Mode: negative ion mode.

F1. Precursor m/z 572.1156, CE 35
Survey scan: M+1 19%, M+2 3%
strong (>30%): 134.0465 [C5H4N5-] 572.1126 [C19H23N7O12P- (precursor)]
medium (5-30%): 78.9585 [O3P-] 111.0193 [C4H3N2O2-] 211.0004 [C5H8O7P-] 323.0273 328.0437 437.0584
weak (<5%): 96.9690 [H2O4P-] 192.9899 [C5H6O6P-]
What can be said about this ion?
Ion C19H23N7O12P-, likely [M-H]- of C19H24N7O12P; structure open. Confidence 0.99. Eluted at 308 s.
Possible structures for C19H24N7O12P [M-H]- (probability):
Nc1ncnc2c1ncn2C1OC(CO)C(OP(=O)(O)OCC2OC(n3ccc(=O)[nH]c3=O)C(O)C2O)C1O (0.48)
Uridylyladenosine, Nc1ncnc2c1ncn2C1OC(COP(=O)(O)OC2C(CO)OC(n3ccc(=O)[nH]c3=O)C2O)C(O)C1O (0.15)
Nc1ncnc2c1ncn2C1OC(CO)C(O)C1OP(=O)(O)OCC1OC(n2ccc(=O)[nH]c2=O)C(O)C1O (0.07)
Nc1ncnc2c1ncn2C1OC(COP(=O)(O)OC2C(O)C(CO)OC2n2ccc(O)nc2=O)C(O)C1O (0.05)
not listed (0.25)

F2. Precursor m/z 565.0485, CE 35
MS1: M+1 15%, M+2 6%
strong (>30%): 78.9585 [O3P-] 96.9691 [H2O4P-] 323.0272 [C9H12N2O9P-] 565.0453 [C15H23N2O17P2- (precursor)]
medium (5-30%): 111.0193 [C4H3N2O2-] 158.9245 211.0004 [C5H8O7P-] 241.0109 [C6H10O8P-] 272.9559 384.9838
weak (<5%): 138.9794 [C2H4O5P-] 150.9796 [C3H4O5P-] 192.9894 280.0215 [C8H11NO8P-] 320.9765 [C6H11O11P2-] 323.0496
Which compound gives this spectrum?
Neutral formula C15H24N2O17P2 ([M-H]-); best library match Uridine diphosphate glucose, SMILES O=c1nc(O)ccn1C1OC(COP(=O)(O)OP(=O)(O)OC2OC(CO)C(O)C(O)C2O)C(O)C1O. Isomers are not excluded. Eluted at 308 s.

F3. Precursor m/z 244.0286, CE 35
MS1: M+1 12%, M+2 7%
strong (>30%): 124.0033 184.0067 [C7H6NO3S- (C2H4O2 lost)] 244.0275 [C9H10NO5S- (precursor)]
medium (5-30%): 98.0003 [C4H2O3-•] 120.0270 128.0168 [C5H6NOS-]
Best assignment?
The ion is best explained as C9H10NO5S-. Eluted at 309 s.

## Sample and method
Species: Homo sapiens
Acquired on: Thermo Fusion Tribrid Orbitrap
Study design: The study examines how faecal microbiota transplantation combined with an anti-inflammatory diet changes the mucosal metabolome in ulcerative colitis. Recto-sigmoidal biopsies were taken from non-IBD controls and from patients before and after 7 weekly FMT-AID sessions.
Clinical group: ulcerative colitis
Treatment: before FMT-AID
Material: colon biopsy
This injection: sample source: Biopsy; chromatography: Reversed phase; ACQUITY UPLC CSH C18 (100 x 1 mm, 1.7 um)
Data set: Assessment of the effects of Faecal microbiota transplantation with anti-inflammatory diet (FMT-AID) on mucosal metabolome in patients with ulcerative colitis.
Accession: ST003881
